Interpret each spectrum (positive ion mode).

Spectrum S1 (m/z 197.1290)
134.0968;100 = C9H12N+ (CH5NO2 lost)
197.1290;33 = C10H17N2O2+ (precursor)
84.0809;26 = C5H10N+
130.0866;13 = C6H12NO2+ (C4H5N lost)
135.1001;10
151.0392;5
85.0286;4
95.0492;4
68.0498;4
109.0649;3
180.1022;3
93.0700;3
151.0755;3
85.0843;2
145.0499;2
83.0606;2
179.0703;2
137.0600;2
-> C10H17N2O2+; most likely C10H16N2O2 as [M+H]+. No structure assigned. Likely class: Carboxylic acids and derivatives. (p = 0.94). RT = 1.8 min.
Candidates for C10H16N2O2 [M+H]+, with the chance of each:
- 0.26 alpha-Amino-1H-pyrrole-1-hexanoic acid, NC(CCCCn1cccc1)C(=O)O
- 0.04 Amyclenomycin, NC1C=CC(CCC(N)C(=O)O)C=C1
- 0.70 something else

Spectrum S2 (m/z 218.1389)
183.1019;100 = C10H15O3+ (H2O + NH3 lost)
99.0441;29 = C5H7O2+
165.0912;27 = C10H13O2+ (2 H2O + NH3 lost)
155.1068;13 = C9H15O2+ (CH5NO2 lost)
184.1052;12
123.0806;8 = C8H11O+ (C2H9NO3 lost)
137.0964;8 = C9H13O+ (CH7NO3 lost)
127.0756;7 = C7H11O2+ (C3H9NO2 lost)
141.0913;4 = C8H13O2+ (C2H7NO2 lost)
125.0599;4 = C7H9O2+ (C3H11NO2 lost)
166.0945;3
95.0856;3
119.0858;3
147.0807;3
93.0700;2
-> C10H20NO4+; most likely C10H16O4 as [M+NH4]+. No structure assigned. (p = 0.99). RT = 1.9 min.
Candidates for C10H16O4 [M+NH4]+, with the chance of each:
- 0.18 6,9-dioxo-decanoic acid, CC(=O)CCC(=O)CCCCC(=O)O
- 0.82 something else

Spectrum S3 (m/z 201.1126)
99.0442;100 = C5H7O2+
183.1020;61 = C10H15O3+ (H2O lost)
165.0912;35 = C10H13O2+ (2 H2O lost)
155.1069;29 = C9H15O2+ (CH2O2 lost)
137.0965;23 = C9H13O+ (CH2O2 + H2O lost)
127.0756;19 = C7H11O2+ (C3H6O2 lost)
123.0807;18 = C8H11O+ (C2H6O3 lost)
125.0600;15 = C7H9O2+ (C3H8O2 lost)
141.0914;13 = C8H13O2+ (C2H4O2 lost)
95.0856;13 = C7H11+
71.0495;9 = C4H7O+
119.0858;8 = C9H11+ (CH6O4 lost)
184.1053;8
109.1014;8 = C8H13+ (C2H4O4 lost)
147.0807;8 = C10H11O+ (3 H2O lost)
93.0700;7 = C7H9+
100.0475;6
97.0649;5 = C6H9O+
81.0701;5 = C6H9+
166.0946;4
95.0492;3
109.0650;3
-> Composition C10H17O4+; not identified further. (p = 1.00). RT = 1.9 min

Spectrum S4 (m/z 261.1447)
118.0865;100 = C5H12NO2+
72.0811;94 = C4H10N+
60.0449;60 = C2H6NO+
144.0658;33 = C6H10NO3+
116.0709;32 = C5H10NO2+
126.0552;12 = C6H8NO2+
243.1342;9 = C11H19N2O4+ (H2O lost)
119.0899;8
143.1069;7 = C8H15O2+
95.0493;6 = C6H7O+
123.0808;5 = C8H11O+
209.1178;5
139.0507;5 = C6H7N2O2+
86.0965;4 = C5H12N+
148.0397;4 = C8H6NO2+
125.0602;4 = C7H9O2+
125.0963;4 = C8H13O+
73.0844;4
101.0598;4 = C5H9O2+
159.1130;4
207.1019;4
197.1288;4
-> C11H21N2O5+; most likely C11H20N2O5 as [M+H]+. No structure assigned. Likely class: Carboxylic acids and derivatives. (p = 0.97). RT = 1.9 min.
Candidates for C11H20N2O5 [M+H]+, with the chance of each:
- 0.16 CCC(=O)NC(CO)C(=O)NC(C(=O)O)C(C)C (in silico)
- 0.84 something else

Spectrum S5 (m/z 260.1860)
72.0811;100 = C4H10N+
118.0865;88 = C5H12NO2+
143.1070;85 = C8H15O2+
60.0449;65 = C2H6NO+
116.0709;51 = C5H10NO2+
126.0553;50 = C6H8NO2+
144.0657;45 = C6H10NO3+
108.0446;23 = C6H6NO+
125.0965;22 = C8H13O+
207.1022;21
242.1754;21 = C13H24NO3+ (H2O lost)
126.0918;19 = C7H12NO+
86.0965;19 = C5H12N+
84.0809;18 = C5H10N+
86.0602;14 = C4H8NO+
167.0707;14
183.1021;14 = C10H15O3+ (C3H11NO lost)
225.1125;14
247.0840;14
165.0911;14 = C10H13O2+ (C3H13NO2 lost)
109.0650;13 = C7H9O+
130.0870;12 = C6H12NO2+
-> Composition C13H26NO4+; not identified further. Likely class: Carboxylic acids and derivatives. (p = 0.99). RT = 1.9 min

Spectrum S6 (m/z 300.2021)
89.0598;100 = C4H9O2+
133.0862;54 = C6H13O3+
283.1753;38 = C12H27O7+ (NH3 lost)
177.1124;14
116.0708;8
284.1786;6
90.0631;4
157.1337;4
134.0895;4
195.1231;3
239.1491;3
86.0966;2
-> C12H26O7, seen as [M+NH4]+; assigned to Hexaethylene glycol, OCCOCCOCCOCCOCCOCCO. Likely class: Organooxygen compounds. (p = 0.93). RT = 1.9 min.
Candidates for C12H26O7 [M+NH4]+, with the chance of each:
- 0.93 Hexaethylene glycol, OCCOCCOCCOCCOCCOCCO
- 0.07 something else

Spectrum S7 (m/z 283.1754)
89.0598;100 = C4H9O2+
133.0862;44 = C6H13O3+
283.1761;7 = C12H27O7+ (precursor)
177.1124;6 = C8H17O4+
90.0631;5
134.0895;3
-> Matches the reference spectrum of Hexaethylene glycol. Formula C12H26O7, ion [M+H]+, structure C(O)COCCOCCOCCOCCOCCO. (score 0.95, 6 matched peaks) Co-elutes with S6, which gives this ion as a fragment: possibly formed in the source. RT = 1.9 min

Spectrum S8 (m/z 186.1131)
126.0916;100 = C7H12NO+ (C2H4O2 lost)
151.0756;50 = C9H11O2+ (H2O + NH3 lost)
109.0650;42 = C7H9O+ (C2H7NO2 lost)
169.0861;40 = C9H13O3+ (NH3 lost)
155.0340;29
123.0806;29 = C8H11O+ (CH5NO2 lost)
83.0857;28 = C6H11+
111.0442;26 = C6H7O2+ (C3H9NO lost)
127.0949;22
127.0393;15 = C6H7O3+ (C3H9N lost)
55.0547;12 = C4H7+
81.0700;9 = C6H9+
95.0856;9 = C7H11+ (C2H5NO3 lost)
168.1020;7 = C9H14NO2+ (H2O lost)
152.0789;6
141.0548;6 = C7H9O3+ (C2H7N lost)
99.0805;5 = C6H11O+ (C3H5NO2 lost)
141.0914;5 = C8H13O2+ (CH3NO lost)
126.0551;5 = C6H8NO2+ (C3H8O lost)
74.0241;5 = C2H4NO2+
107.0857;5 = C8H11+ (CH5NO3 lost)
170.0603;4
-> Composition C9H16NO3+; not identified further. (p = 0.97). RT = 2.0 min

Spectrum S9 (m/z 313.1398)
236.0920;100 = C12H14NO4+ (C2H7NO2 lost)
260.0920;65 = C14H14NO4+ (2 H2O + NH3 lost)
278.1025;64 = C14H16NO5+ (H2O + NH3 lost)
208.0972;38 = C11H14NO3+
192.1023;24 = C11H14NO2+
235.1078;23 = C12H15N2O3+ (C2H6O3 lost)
218.0815;22 = C12H12NO3+ (C2H9NO3 lost)
253.1185;18 = C12H17N2O4+ (C2H4O2 lost)
250.1077;17 = C13H16NO4+ (CH5NO2 lost)
217.0974;13 = C12H13N2O2+ (C2H8O4 lost)
237.0954;13
279.1060;11
136.0761;9 = C8H10NO+
261.0954;9
277.1183;9 = C14H17N2O4+ (2 H2O lost)
232.0971;8 = C13H14NO3+ (CH7NO3 lost)
101.0598;7 = C5H9O2+
190.0869;6 = C11H12NO2+
162.0915;6 = C10H12NO+
296.1132;6 = C14H18NO6+ (NH3 lost)
196.0974;6 = C10H14NO3+
149.0600;6 = C9H9O2+
-> C14H21N2O6+; most likely C14H20N2O6 as [M+H]+. No structure assigned. (p = 0.85). RT = 2.0 min

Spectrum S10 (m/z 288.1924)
143.1182;100 = C7H15N2O+
86.0966;27 = C5H12N+
171.1129;18 = C8H15N2O2+
75.0556;13 = C2H7N2O+
72.0811;10 = C4H10N+
144.1215;8
118.0864;8 = C5H12NO2+
116.0708;4 = C5H10NO2+
157.1338;4
128.1073;3
70.0655;3
-> C13H26N3O4+; most likely C13H25N3O4 as [M+H]+. No structure assigned. (p = 0.97). RT = 2.0 min.
Candidates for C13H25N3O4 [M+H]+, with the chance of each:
- 0.23 Gly-Ile-Val, CCC(C)C(NC(=O)CN)C(=O)NC(C(=O)O)C(C)C
- 0.07 Gly-Leu-Val, CC(C)CC(NC(=O)CN)C(=O)NC(C(=O)O)C(C)C
- 0.70 something else

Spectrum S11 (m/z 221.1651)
119.0494;100 = C8H7O+
178.1230;91 = C11H16NO+ (C2H5N lost)
58.0656;86 = C3H8N+
146.0968;77 = C10H12N+ (C3H9NO lost)
202.0979;44
221.1651;43 = C13H21N2O+ (precursor)
163.0390;36
91.0544;32 = C7H7+
203.1548;29 = C13H19N2+ (H2O lost)
135.0444;20
203.1017;20
82.0654;16 = C5H8N+
163.1230;15 = C10H15N2+ (C3H6O lost)
90.9766;12
161.0599;11
186.1280;11 = C13H16N+ (H2O + NH3 lost)
59.0734;10
140.1075;10 = C8H14NO+ (C5H7N lost)
81.0701;9 = C6H9+
160.0999;9
134.0717;8
180.1024;7
-> C13H21N2O+; most likely C13H20N2O as [M+H]+. No structure assigned. (p = 0.80). RT = 2.0 min

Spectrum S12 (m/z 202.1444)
156.1385;100 = C9H18NO+ (CH2O2 lost)
184.1337;59 = C10H18NO2+ (H2O lost)
166.1230;18 = C10H16NO+ (2 H2O lost)
202.1443;17 = C10H20NO3+ (precursor)
121.1015;16 = C9H13+ (CH7NO3 lost)
109.0650;16 = C7H9O+ (C3H11NO2 lost)
99.0442;15 = C5H7O2+
107.0857;15 = C8H11+ (C2H9NO3 lost)
95.0856;13 = C7H11+
139.0759;12 = C8H11O2+ (C2H9NO lost)
123.0806;11 = C8H11O+ (C2H9NO2 lost)
149.0965;11 = C10H13O+ (2 H2O + NH3 lost)
81.0701;10 = C6H9+
157.1418;10
169.0861;9
183.1021;9
93.0700;9 = C7H9+
141.0913;9 = C8H13O2+ (C2H7NO lost)
144.1385;9 = C8H18NO+ (C2H2O2 lost)
127.0756;8 = C7H11O2+ (C3H9NO lost)
86.0967;8 = C5H12N+
167.1071;7 = C10H15O2+ (H2O + NH3 lost)
-> C10H20NO3+; most likely C10H19NO3 as [M+H]+. No structure assigned. (p = 0.83). RT = 2.0 min

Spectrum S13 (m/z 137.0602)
137.0601;100 = C8H9O2+ (precursor)
122.0365;17 = C7H6O2+•
91.0543;6 = C7H7+ (CH2O2 lost)
94.0414;3 = C6H6O+•
110.0603;3
121.0398;2
81.0701;2 = C6H9+ (C2O2 lost)
67.0546;2 = C5H7+ (C3H2O2 lost)
128.9512;2
79.0545;2 = C6H7+ (C2H2O2 lost)
95.0855;2
55.0184;2 = C3H3O+ (C5H6O lost)
95.0491;1 = C6H7O+ (C2H2O lost)
109.0762;1
93.0699;1 = C7H9+ (CO2 lost)
109.1014;1
82.0653;1
108.0810;1
109.0649;1 = C7H9O+ (CO lost)
113.9637;1
55.9349;1
121.0652;1
-> Composition C8H9O2+; not identified further. (p = 0.98). RT = 2.1 min

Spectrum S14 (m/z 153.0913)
95.0492;100 = C6H7O+ (C3H6O lost)
130.0173;10
93.0700;8 = C7H9+ (C2H4O2 lost)
72.0811;7
111.0806;7 = C7H11O+ (C2H2O lost)
96.0526;7
125.0601;6 = C7H9O2+ (C2H4 lost)
107.0856;5 = C8H11+ (CH2O2 lost)
102.0221;5
126.0915;4
81.0701;4
108.0446;4
113.9640;3
79.0545;3
139.0393;3
153.0914;3 = C9H13O2+ (precursor)
109.0651;3
111.0443;3
112.0063;3
135.0808;3
67.0547;3
108.0809;2
-> Composition C9H13O2+; not identified further. (p = 1.00). RT = 2.1 min

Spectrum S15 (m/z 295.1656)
295.1655;100 = C15H23N2O4+ (precursor)
86.0966;27 = C5H12N+
195.1133;24 = C10H15N2O2+
101.0599;7 = C5H9O2+
55.0548;5 = C4H7+
196.1167;3
133.0764;3 = C8H9N2+
83.0493;2 = C5H7O+
95.0604;2 = C5H7N2+
182.0815;2 = C9H12NO3+
177.1025;2 = C10H13N2O+
87.0999;1
69.0702;1 = C5H9+
136.0760;1 = C8H10NO+
165.0549;1
136.0621;1
59.0496;1
-> Composition C15H23N2O4+; not identified further. (p = 1.00). RT = 2.1 min

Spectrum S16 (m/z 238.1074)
136.0761;100 = C8H10NO+ tyrosine immonium
182.0816;32 = C9H12NO3+ (C3H4O lost)
165.0549;31 = C9H9O3+ (C3H7NO lost)
192.1023;30 = C11H14NO2+ (CH2O2 lost)
137.0794;9
238.1065;8 = C12H16NO4+ (precursor)
147.0444;6 = C9H7O2+ (C3H9NO2 lost)
89.0598;6 = C4H9O2+
183.0848;5
123.0443;5 = C7H7O2+
193.0841;4
193.1061;4
119.0495;4 = C8H7O+
133.0862;4 = C6H13O3+
163.0753;3
59.0496;3
57.0340;3 = C3H5O+
166.0583;3
164.1073;3
220.0973;3 = C12H14NO3+ (H2O lost)
194.1182;3
221.1288;3
-> C12H15NO4, [M+H]+, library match (level 2). SMILES CCC(=O)NC(Cc1ccc(O)cc1)C(=O)O. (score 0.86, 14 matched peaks). RT = 2.1 min

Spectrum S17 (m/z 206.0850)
104.0530;100 = C4H10NS+
150.0586;71 = C5H12NO2S+ (C3H4O lost)
158.0813;53 = C7H12NO3+ (CH4S lost)
133.0321;34 = C5H9O2S+ (C3H7NO lost)
56.0500;30 = C3H6N+
112.0759;25 = C6H10NO+ (C2H6O2S lost)
160.0794;11 = C7H14NOS+ (CH2O2 lost)
162.0551;10
57.0340;9 = C3H5O+
61.0111;7 = C2H5S+
102.0551;6 = C4H8NO2+
105.0563;5
151.0620;5
159.0847;4
84.9598;3
206.0812;3
-> [M+H]+ of C8H15NO3S; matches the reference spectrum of O=C(O)C(CCSC)NC(=O)CC. No standard was run, so an isomer is possible. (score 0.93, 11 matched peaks). RT = 2.1 min

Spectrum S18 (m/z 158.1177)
158.1178;100 = C8H16NO2+ (precursor)
97.0649;38 = C6H9O+ (C2H7NO lost)
69.0703;16 = C5H9+ (C3H7NO2 lost)
143.0733;15
97.1013;9 = C7H13+ (CH3NO2 lost)
113.9639;7
55.0548;6 = C4H7+
128.9510;4
125.0028;4
140.1073;3 = C8H14NO+ (H2O lost)
98.0682;3
95.0856;3 = C7H11+ (CH5NO2 lost)
112.0759;3 = C6H10NO+ (C2H6O lost)
55.9349;3
106.9921;3
70.0655;2 = C4H8N+ (C4H8O2 lost)
131.9747;2
112.1123;2 = C7H14N+ (CH2O2 lost)
130.0656;2
135.9458;2
144.0765;2
97.0077;2
-> Composition C8H16NO2+; not identified further. (p = 1.00). RT = 2.1 min

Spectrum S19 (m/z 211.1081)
150.0916;100 = C9H12NO+ (CH3NO2 lost)
176.0709;28 = C10H10NO2+ (H2O + NH3 lost)
168.1021;26 = C9H14NO2+ (HNCO lost)
99.0442;25 = C5H7O2+
194.0816;17 = C10H12NO3+ (NH3 lost)
211.1079;13 = C10H15N2O3+ (precursor)
95.0492;12 = C6H7O+
151.0949;10
193.0977;8 = C10H13N2O2+ (H2O lost)
194.1291;8
149.0600;8 = C9H9O2+ (CH6N2O lost)
109.0649;7 = C7H9O+
169.1224;6
135.0807;5 = C9H11O+ (CH4N2O2 lost)
106.0653;5 = C7H8N+
101.0599;5 = C5H9O2+
105.0337;4 = C7H5O+
149.1155;4
151.1120;4
153.0913;4
71.0495;4
68.0499;4
-> Composition C10H15N2O3+; not identified further. (p = 1.00). RT = 2.2 min

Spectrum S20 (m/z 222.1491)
222.1491;100 = C13H20NO2+ (precursor)
136.1125;89 = C9H14N+ (C4H6O2 lost)
87.0442;45 = C4H7O2+
58.0656;11 = C3H8N+
119.0494;9 = C8H7O+
178.1230;8 = C11H16NO+ (C2H4O lost)
137.1158;8
165.0549;4
163.0392;4
93.0700;3
91.0543;3
121.0651;2
135.0444;2
-> Composition C13H20NO2+; not identified further. (p = 0.99). RT = 2.2 min

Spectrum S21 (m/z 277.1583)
118.0687;100 = C5H12NS+
70.0655;44 = C4H8N+
277.1582;16 = C12H25N2O3S+ (precursor)
119.0720;5
61.0111;4 = C2H5S+
-> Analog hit: Met-Leu | CSCCC(N)C(=O)NC(CC(C)C)C(=O)O | [M+H]+ | delta +14.0157 | +CH2. Ion C12H25N2O3S+, neutral C12H24N2O3S. Most simply one more CH2 (methylated form or homolog), position undetermined. RT = 2.2 min

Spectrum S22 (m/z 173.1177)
97.0649;100 = C6H9O+ (C3H8O2 lost)
141.0914;82 = C8H13O2+ (CH4O lost)
95.0856;22 = C7H11+ (C2H6O3 lost)
81.0701;19 = C6H9+ (C3H8O3 lost)
123.0807;19 = C8H11O+ (CH6O2 lost)
142.0947;8
98.0683;6
156.1020;3
85.0285;3
55.0183;2
-> C9H17O3+; most likely C9H16O3 as [M+H]+. No structure assigned. (p = 0.96). RT = 2.2 min.
Candidates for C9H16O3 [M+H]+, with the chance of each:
- 0.11 methyl 3-(oxan-3-yl)propanoate, COC(=O)CCC1CCCOC1
- 0.89 something else

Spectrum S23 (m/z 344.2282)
89.0598;100 = C4H9O2+
133.0862;64 = C6H13O3+
327.2016;24 = C14H31O8+ (NH3 lost)
177.1124;12 = C8H17O4+
90.0631;4
134.0895;4
328.2050;4
87.0442;3
239.1490;2
283.1754;2
-> C14H30O8, seen as [M+NH4]+; assigned to heptaethylene glycol, OCCOCCOCCOCCOCCOCCOCCO. Likely class: Organooxygen compounds. (p = 0.96). RT = 2.2 min.
Candidates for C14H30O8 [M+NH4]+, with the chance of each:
- 0.96 heptaethylene glycol, OCCOCCOCCOCCOCCOCCOCCO
- 0.04 something else

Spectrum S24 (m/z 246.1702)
99.0442;100 = C5H7O2+
211.1332;65 = C12H19O3+ (H2O + NH3 lost)
95.0492;52 = C6H7O+
135.0807;51 = C9H11O+
153.0912;51 = C9H13O2+ (C3H11NO2 lost)
193.1228;47 = C12H17O2+ (2 H2O + NH3 lost)
169.1225;41 = C10H17O2+ (C2H7NO2 lost)
109.0650;36 = C7H9O+
151.1120;30 = C10H15O+ (C2H9NO3 lost)
86.0966;27
175.1120;24 = C12H15O+ (H9NO3 lost)
133.1015;19 = C10H13+
95.0856;12 = C7H11+
93.0700;9 = C7H9+
212.1366;9
71.0494;8 = C4H7O+
194.1261;7
229.1435;6 = C12H21O4+ (NH3 lost)
111.0806;6 = C7H11O+
154.0945;6
100.0475;5
136.0841;5
-> Composition C12H24NO4+; not identified further. (p = 1.00). RT = 2.2 min

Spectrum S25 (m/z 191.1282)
141.0914;100 = C8H13O2+ (CH6O2 lost)
97.0650;72 = C6H9O+ (C3H10O3 lost)
135.0808;20
123.0807;19 = C8H11O+ (CH8O3 lost)
59.0496;18 = C3H7O+
95.0856;15 = C7H11+ (C2H8O4 lost)
81.0701;12 = C6H9+
142.0947;9
133.1016;5
98.0683;4
93.0700;3
128.0196;3
173.1175;3
105.0700;2
175.1120;2
-> C9H19O4+; most likely C9H18O4 as [M+H]+. No structure assigned. (p = 0.96). RT = 2.2 min.
Candidates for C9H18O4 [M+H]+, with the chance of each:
- 0.04 2-(methoxymethyl)-4,6-dimethyloxane-3,5-diol, COCC1OC(C)C(O)C(C)C1O
- 0.04 methyl (6S)-6,8-dihydroxyoctanoate, COC(=O)CCCCC(O)CCO
- 0.04 2-(methoxymethyl)-5,6-dimethyloxane-3,4-diol, COCC1OC(C)C(C)C(O)C1O
- 0.88 something else

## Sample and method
Sample origin: Homo sapiens
Instrument: Q Exactive
Study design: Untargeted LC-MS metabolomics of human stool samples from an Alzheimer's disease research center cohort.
Run details: material: stool
Data set: U19 Stanford ADRC Samples
